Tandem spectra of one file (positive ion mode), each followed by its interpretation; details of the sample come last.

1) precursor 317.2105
317.2116=100 [C20H29O3+ precursor]
271.2058=44 [C19H27O+ (loss of CH2O2)]
299.1999=24 [C20H27O2+ (loss of H2O)]
253.1943=16 [C19H25+ (loss of CH2O2 + H2O)]
147.1163=15 [C11H15+ (loss of C9H14O3)]
275.2010=15
159.1169=11 [C12H15+ (loss of C8H14O3)]
215.1424=10 [C15H19O+ (loss of C5H10O2)]
109.1005=10
243.2099=9 [C18H27+ (loss of C2H2O3)]
107.0851=9 [C8H11+]
173.1322=9 [C13H17+ (loss of C7H12O3)]
197.1320=9
157.1006=9 [C12H13+ (loss of C8H16O3)]
Call: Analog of Terrecyclic Acid (C=C1C(=O)CC2C3CCC(C(=O)O)C12CC3(C)C); mass difference +68.0626, +C5H8. Likely C20H28O3, observed as [M+H]+. The scaffold is a hypothesis. Observed at 1047 s.

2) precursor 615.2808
583.2555=100 [C33H35N4O6+ (loss of CH4O)]
615.2804=87 [C34H39N4O7+ precursor]
571.2488=34
584.2591=27
555.2625=26
510.2258=25 [C32H32NO5+ (loss of C2H7N3O2)]
513.2121=25 [C29H29N4O5+ (loss of C5H10O2)]
587.2859=23 [C33H39N4O6+ (loss of CO)]
535.2372=18
525.2490=17 [C31H33N4O4+ (loss of C3H6O3)]
552.2352=17 [C32H32N4O5+•]
523.2366=14
553.2429=13 [C32H33N4O5+ (loss of C2H6O2)]
527.2704=11
Call: Ion C34H39N4O7+, likely [M+H]+ of C34H38N4O7; structure open. Class: Tetrapyrroles and derivatives. Confidence 0.96. Observed at 1068 s.

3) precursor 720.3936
563.3198=100 [C30H44N4NaO5+ (loss of C7H11NO3)]
462.2569=85 [C22H37N3NaO6+]
398.2046=83 [C20H29N3NaO4+]
609.3256=77
354.2151=69 [C19H29N3NaO2+]
345.1771=66
416.2513=65 [C21H35N3NaO4+]
344.1945=47 [C17H27N3NaO3+]
198.0522=38 [C10H9NNaO2+]
287.1367=34 [C14H20N2NaO3+]
564.3215=31
610.3285=30
465.2826=28
676.4042=27 [C36H55N5NaO6+ (loss of CO2)]
Call: Ion C37H55N5NaO8+, likely [M+Na]+ of C37H55N5O8; structure open. Confidence 0.93. Observed at 1074 s.

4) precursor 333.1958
333.1958=100 [C22H25N2O+ precursor]
255.1490=23 [C16H19N2O+ (loss of C6H6)]
213.1021=7 [C13H13N2O+ (loss of C9H12)]
227.1544=5 [C15H19N2+ (loss of C7H6O)]
177.1021=3 [C10H13N2O+ (loss of C12H12)]
291.0784=2
137.1072=1 [C8H13N2+ (loss of C14H12O)]
185.1071=1 [C12H13N2+ (loss of C10H12O)]
149.1069=1 [C9H13N2+ (loss of C13H12O)]
315.1866=1
215.1543=1
199.0861=1
Call: Ion C22H25N2O+, likely [M+H]+ of C22H24N2O; structure open. Confidence 0.99. Observed at 1080 s.
Candidates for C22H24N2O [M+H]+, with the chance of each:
- CCCCc1nc(Cc2ccccc2)c(=O)[nH]c1Cc1ccccc1 (in silico) 11%
- none of these 89%

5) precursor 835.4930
418.2674=100 [C21H37N3NaO4+]
704.3976=27 [C37H55N5NaO7+ (loss of C6H13NO2)]
380.1939=27 [C20H27N3NaO3+]
565.3359=27
511.2890=25
722.4067=25 [C37H57N5NaO8+ (loss of C6H11NO)]
398.2052=24
347.1941=15
611.3416=10
835.4946=9 [C43H68N6NaO9+ precursor]
676.4050=8
419.2701=8
678.4251=7
354.2132=7 [C16H28N5O4+]
Call: Ion C43H68N6NaO9+, likely [M+Na]+ of C43H68N6O9; structure open. Confidence 0.93. Observed at 1082 s.

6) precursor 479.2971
479.2977=100 [C25H44NaO7+ precursor]
321.2033=66 [C17H30NaO4+ (loss of C8H14O3)]
353.1933=30 [C17H30NaO6+ (loss of C8H14O)]
461.2869=10 [C25H42NaO6+ (loss of H2O)]
335.1831=8 [C17H28NaO5+ (loss of C8H16O2)]
303.1925=6 [C17H28NaO3+ (loss of C8H16O4)]
195.0991=6 [C9H16NaO3+]
377.2650=5 [C21H38NaO4+ (loss of C4H6O3)]
375.2148=3
405.2646=2
Call: Ion C25H44NaO7+, likely [M+Na]+ of C25H44O7; structure open. Confidence 0.99. Observed at 1091 s.

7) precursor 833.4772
416.2517=100 [C21H35N3NaO4+]
417.2551=31
398.2044=27 [C20H29N3NaO4+]
380.1941=26 [C20H27N3NaO3+]
563.3196=22
511.2884=18
720.3938=17
702.3834=15 [C37H53N5NaO7+ (loss of C6H13NO2)]
564.3232=12 [C27H47N3NaO8+]
345.1763=10 [C14H25N4O6+]
609.3244=10
721.3977=10
354.2147=8 [C19H29N3NaO2+]
703.3852=8
Call: Ion C43H66N6NaO9+, likely [M+Na]+ of C43H66N6O9; structure open. Confidence 0.91. Observed at 1131 s.

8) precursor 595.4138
165.0907=100 [C10H13O2+]
151.1114=86 [C10H15O+]
157.1010=78 [C12H13+]
221.1522=59 [C14H21O2+]
145.1008=58 [C11H13+]
171.1165=55 [C13H15+]
121.1008=52 [C9H13+]
209.1321=49 [C16H17+]
119.0852=46 [C9H11+]
133.1006=44 [C10H13+]
203.1426=42 [C14H19O+]
184.0733=42
73.0644=42 [C4H9O+]
185.1325=40 [C14H17+]
Call: Formula C41H54O3 ([M+H]+), rings plus double bonds: 15. No structure assigned. Observed at 1137 s.

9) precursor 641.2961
568.2666=100
597.3071=62 [C35H41N4O5+ (loss of CO2)]
537.2466=41 [C29H35N3O7+•]
641.2930=35 [C36H41N4O7+ precursor]
495.2394=34
539.2670=20 [C34H37NO5+•]
481.2212=19
524.2789=19 [C34H38NO4+ (loss of C2H3N3O3)]
552.2715=18 [C33H36N4O4+•]
595.2899=18 [C35H39N4O5+ (loss of CH2O2)]
581.2815=17
565.2795=15 [C34H37N4O4+ (loss of C2H4O3)]
493.2633=15
496.2490=14 [C35H32N2O+•]
Call: Ion C36H41N4O7+, likely [M+H]+ of C36H40N4O7; structure open. Confidence 0.93. Observed at 1138 s.
Candidates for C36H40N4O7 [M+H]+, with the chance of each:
- CCC1c2cc3[nH]c4c(c3C)C(=O)C(O)(C(=O)OC)c4c3nc(cc4[nH]c(cc(n2)C1C)c(C(C)=O)c4C)C(C)C3CCC(=O)OC 4%
- CCC1=C(C)C2=CC3=NC(=C(C)C3=CO)C=C3NC(=C(CC(=O)OC)C4=NC(=CC1=N2)C(C)=C4C(=O)OC)C(CCC(=O)OC)C3C 3%
- CCC1=C(C)C2=NC1=CC1=NC(=C(CC(=O)OC)C3=NC(=CC4=NC(=C2)C(C(C)O)=C4C)C(C)C3CCC(=O)OC)C(C(=O)O)=C1C (in silico) 3%
- none of these 90%

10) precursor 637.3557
637.3559=100 [C33H50N4NaO7+ precursor]
492.2463=73 [C26H35N3NaO5+ (loss of C7H15NO2)]
426.2360=71 [C22H33N3NaO4+]
206.1149=53 [C10H17NNaO2+]
464.2516=40 [C25H35N3NaO4+ (loss of C8H15NO3)]
436.2565=39 [C24H35N3NaO3+]
353.1832=27 [C19H26N2NaO3+]
279.1677=17 [C13H24N2NaO3+]
355.2007=13 [C21H27N2O3+]
241.1311=12 [C13H18N2NaO+]
226.1194=11 [C13H17NNaO+]
171.0645=8
142.0617=5
335.1815=5
Call: Ion C33H50N4NaO7+, likely [M+Na]+ of C33H50N4O7; structure open. Confidence 0.92. Observed at 1141 s.

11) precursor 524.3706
184.0731=100 [C5H15NO4P+]
104.1067=47 [C5H14NO+]
86.0961=10 [C5H12N+]
341.3039=5 [C21H41O3+ (loss of C5H14NO4P)]
124.9996=5 [C2H6O4P+]
Call: lysophosphatidylcholine; LPC 18:0; C26H54NO7P; [M+H]+. Branching and the place of the chain on the backbone are not determined. Observed at 1158 s.

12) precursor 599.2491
555.2594=100 [C32H35N4O5+ (loss of CO2)]
505.2232=43 [C31H29N4O3+ (loss of C2H6O4)]
537.2488=31 [C32H33N4O4+ (loss of CH2O3)]
511.2701=22 [C31H35N4O3+ (loss of C2O4)]
527.2649=18 [C31H35N4O4+ (loss of C2O3)]
479.2447=15 [C32H33NO3+•]
556.2618=11
404.1964=7 [C24H26N3O3+ (loss of C9H9NO4)]
483.2749=6 [C30H35N4O2+ (loss of C3O5)]
509.2528=5 [C31H33N4O3+ (loss of C2H2O4)]
468.2118=4 [C25H30N3O6+ (loss of C8H5NO)]
506.2283=4
538.2484=4
451.2509=4
Call: Ion C33H35N4O7+, likely [M+H]+ of C33H34N4O7; structure open. Class: Tetrapyrroles and derivatives. Confidence 0.96. Observed at 1158 s.

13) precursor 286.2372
104.0703=100 [C4H10NO2+ (loss of C12H22O)]
95.0854=3
Call: Composition C16H32NO3+; not identified further. Confidence 1.00. Observed at 1172 s.

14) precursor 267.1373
161.0594=100 [C10H9O2+ (loss of C8H10)]
267.1381=71 [C18H19O2+ precursor]
249.1272=40 [C18H17O+ (loss of H2O)]
225.1271=36 [C16H17O+ (loss of C2H2O)]
252.1140=30 [C17H16O2+•]
147.0438=23 [C9H7O2+ (loss of C9H12)]
238.0984=18 [C16H14O2+•]
252.1496=12
207.1160=10 [C16H15+ (loss of C2H4O2)]
249.1635=9
175.0748=8 [C11H11O2+ (loss of C7H8)]
224.1195=8
250.1339=6
197.1326=5 [C15H17+ (loss of C3H2O2)]
Call: Composition C18H19O2+; not identified further. Confidence 0.98. Observed at 1182 s.

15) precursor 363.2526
289.2159=100 [C19H29O2+ (loss of C3H6O2)]
163.0752=87 [C10H11O2+]
345.2426=69 [C22H33O3+ (loss of H2O)]
317.2474=57 [C21H33O2+ (loss of CH2O2)]
175.1115=45 [C12H15O+ (loss of C10H20O3)]
149.0959=42 [C10H13O+]
163.1479=21 [C12H19+]
95.0853=20 [C7H11+]
121.1008=15 [C9H13+]
107.0855=12 [C8H11+]
81.0696=11 [C6H9+]
83.0854=9 [C6H11+]
363.2561=8 [C22H35O4+ precursor]
137.0962=8 [C9H13O+]
Call: Composition C22H35O4+; not identified further. Confidence 0.99. Observed at 1195 s.

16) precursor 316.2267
256.1693=100 [C17H22NO+ (loss of C3H8O)]
316.2278=94 [C20H30NO2+ precursor]
246.1851=66 [C16H24NO+ (loss of C4H6O)]
299.2234=31 [C20H29NO+•]
298.2163=29 [C20H28NO+ (loss of H2O)]
284.1982=21
241.1595=21
123.1163=17 [C9H15+ (loss of C11H15NO2)]
151.1116=17 [C10H15O+ (loss of C10H15NO)]
269.1904=17
283.2058=11
107.0858=11 [C8H11+]
229.1821=11 [C16H23N+•]
192.1024=10 [C11H14NO2+ (loss of C9H16)]
Call: Ion C20H30NO2+, likely [M+H]+ of C20H29NO2; structure open. Confidence 0.84. Observed at 1229 s.
Candidates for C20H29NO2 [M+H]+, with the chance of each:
- CC(C)c1ccc2c(c1[N+](=O)[O-])CCC1C(C)(C)CCCC21C 13%
- CC(C)c1cc2c(cc1O)C1(C)CCCC(C)(C)C1CC2=NO (in silico) 7%
- CC1=C(CCc2ccoc2)C2(C)CCCC(C)(C)C2CC1=NO 6%
- none of these 74%

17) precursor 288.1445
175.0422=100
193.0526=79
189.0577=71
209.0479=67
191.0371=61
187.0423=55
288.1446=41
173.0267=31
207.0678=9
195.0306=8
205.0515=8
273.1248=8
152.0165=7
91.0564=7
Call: Unassigned. Observed at 1239 s.

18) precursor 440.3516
440.3522=100 [C29H46NO2+ precursor]
69.0696=28 [C5H9+]
298.2165=15 [C20H28NO+ (loss of C9H18O)]
422.3420=10 [C29H44NO+ (loss of H2O)]
408.3267=9
83.0853=8 [C6H11+]
423.3500=8
280.2050=7 [C20H26N+ (loss of C9H20O2)]
390.3159=5
201.1638=5 [C15H21+]
316.2268=5 [C20H30NO2+ (loss of C9H16)]
285.2089=4 [C19H27NO+•]
314.2123=4
95.0854=3 [C7H11+]
Call: Composition C29H46NO2+; not identified further. Confidence 0.93. Observed at 1296 s.

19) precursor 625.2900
547.2604=100 [C25H36FN8O3S+ (loss of C3H4F2)]
575.2570=28
546.2606=10 [C27H35F3N7S+ (loss of CH5NO3)]
545.2525=9
537.2788=8 [C26H36F3N6O3+ (loss of C2H4N2S)]
593.2684=7
505.2471=7
607.2759=7 [C28H38F3N8O2S+ (loss of H2O)]
625.2915=6 [C28H40F3N8O3S+ precursor]
565.2712=5
566.2721=4 [C26H38F2N7O3S+ (loss of C2H2FN)]
487.2381=4
501.2169=4
533.2433=3
Call: C28H40F3N8O3S+ fits the precursor and fragments; [M+H]+ of C28H39F3N8O3S. Structure not assigned. Observed at 1299 s.

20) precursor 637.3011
545.2542=100 [C34H33N4O3+ (loss of C3H8O3)]
573.2487=27 [C35H33N4O4+ (loss of C2H8O2)]
379.1873=16 [C22H25N3O3+•]
563.2682=13
535.2699=12 [C33H35N4O3+ (loss of C4H6O3)]
459.2168=8
517.2560=6
303.1906=5 [C14H27N2O5+]
503.2409=5 [C31H35O6+ (loss of C6H6N4)]
605.2701=4
485.2346=4
491.3319=3
Call: Ion C37H41N4O6+, likely [M+H]+ of C37H40N4O6; structure open. Confidence 0.96. Observed at 1318 s.
Candidates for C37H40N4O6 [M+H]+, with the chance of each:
- C=Cc1c(C)c2cc3nc(c(CC(=O)OC)c4[nH]c(cc5nc(cc1[nH]2)C(C)=C5CC)c(C)c4C(=O)OC)C(CCC(=O)OC)=C3C (in silico) 8%
- C=Cc1cc2cc3[nH]c(cc4nc(cc5nc(cc1[nH]2)C(C)=C5CCC(=O)OC)C(CCC(=O)OC)=C4C)c(C)c3CCC(=O)OC 3%
- none of these 89%

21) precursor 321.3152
321.3145=100 [C22H41O+ precursor]
97.1008=54 [C7H13+]
83.0852=50 [C6H11+]
95.0852=50 [C7H11+]
109.1009=41 [C8H13+]
81.0696=36 [C6H9+]
69.0696=35 [C5H9+]
303.3043=33 [C22H39+ (loss of H2O)]
111.1166=28 [C8H15+]
135.1167=26 [C10H15+ (loss of C12H26O)]
121.1009=24 [C9H13+]
123.1166=21 [C9H15+ (loss of C13H26O)]
149.1323=20 [C11H17+ (loss of C11H24O)]
111.0802=12 [C7H11O+]
Call: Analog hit: FA 16:1 | [M+H-H2O]+ | delta +84.0939 | +C6H12. Ion formula C22H41O+. Likely change: C6H12 more (longer chain). Observed at 1331 s.

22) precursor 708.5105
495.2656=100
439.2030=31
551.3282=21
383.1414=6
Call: Unknown. Observed at 1373 s.

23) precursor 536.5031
250.2527=100 [C17H32N+]
238.2527=23 [C16H32N+]
268.2639=13 [C17H34NO+]
Call: Ion C34H66NO3+, likely [M+H-H2O]+ of C34H67NO4; structure open. Class: Sphingolipids. Confidence 0.95. Observed at 1404 s.

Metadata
Source given for the study: environmental samples
Mass spectrometer: Q Exactive
Study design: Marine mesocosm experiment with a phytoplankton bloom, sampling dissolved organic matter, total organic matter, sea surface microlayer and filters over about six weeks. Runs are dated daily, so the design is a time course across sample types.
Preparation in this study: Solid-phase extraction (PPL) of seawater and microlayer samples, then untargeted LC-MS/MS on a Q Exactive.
Setting: seaspray mesocosm
Extract: solid-phase extraction (PPL)
Material: dissolved organic matter
Title: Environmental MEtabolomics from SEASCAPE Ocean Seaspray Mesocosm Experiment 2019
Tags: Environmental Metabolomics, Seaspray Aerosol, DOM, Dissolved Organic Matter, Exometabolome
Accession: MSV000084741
